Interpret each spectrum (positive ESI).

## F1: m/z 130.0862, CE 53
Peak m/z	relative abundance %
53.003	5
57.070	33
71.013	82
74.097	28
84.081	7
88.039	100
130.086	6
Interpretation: C6H12NO2+; most likely C6H11NO2 as [M+H]+. No structure assigned. Estimated probability 0.94. tR 3.9 min.
Possible structures for C6H11NO2 [M+H]+ (probability): CC(C)NC(=O)C=CO (in silico) 0.09; 3-propoxyprop-2-enamide, CCCOC=CC(N)=O 0.03; 3-hydroxy-N-propylprop-2-enamide, CCCNC(=O)C=CO 0.03; other 0.85
Peak formulas, by exact mass: 130.086 precursor; 88.039 C3H6NO2+; 84.081 C5H10N+; 74.097 C4H12N+; 71.013 C3H3O2+; 57.070 C4H9+; 53.003 C3HO+

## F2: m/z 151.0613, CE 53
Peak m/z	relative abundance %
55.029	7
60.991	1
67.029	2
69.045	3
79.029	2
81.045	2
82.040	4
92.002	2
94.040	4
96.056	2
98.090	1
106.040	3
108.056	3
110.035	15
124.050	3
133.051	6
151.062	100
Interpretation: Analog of Hypoxanthine (O=c1[nH]cnc2[nH]cnc12); mass difference +14.0157, +CH2. Formula C6H6N4O, [M+H]+. The scaffold is a hypothesis. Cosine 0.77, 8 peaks. tR 3.9 min.
Peak formulas, by exact mass: 151.062 precursor; 133.051 C6H5N4+; 124.050 C5H6N3O+; 110.035 C4H4N3O+; 108.056 C5H6N3+; 106.040 C5H4N3+; 96.056 C4H6N3+; 94.040 C4H4N3+; 82.040 C3H4N3+; 81.045 C4H5N2+; 79.029 C4H3N2+; 69.045 C3H5N2+; 67.029 C3H3N2+; 55.029 C2H3N2+

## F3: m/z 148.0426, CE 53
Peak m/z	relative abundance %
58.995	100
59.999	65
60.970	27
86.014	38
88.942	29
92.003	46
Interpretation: Composition C5H10NO2S+; not identified further. Estimated probability 0.99. tR 4.0 min.
Peak formulas, by exact mass: 58.995 C2H3S+

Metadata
MS platform: Thermo Q Exactive Orbitrap
Study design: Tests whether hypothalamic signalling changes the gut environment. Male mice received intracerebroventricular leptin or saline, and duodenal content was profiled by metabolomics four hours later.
Run type: pooled QC
Run details: sample source: Quality Control; treatment group: Quality Control; material: Duodenum; chromatography: HILIC; Merck SeQuant ZIC-HILIC (150 x 2.1 mm, 5 µm)
Title: Rapid modulation of gut microbiota composition by hypothalamic circuits in mice
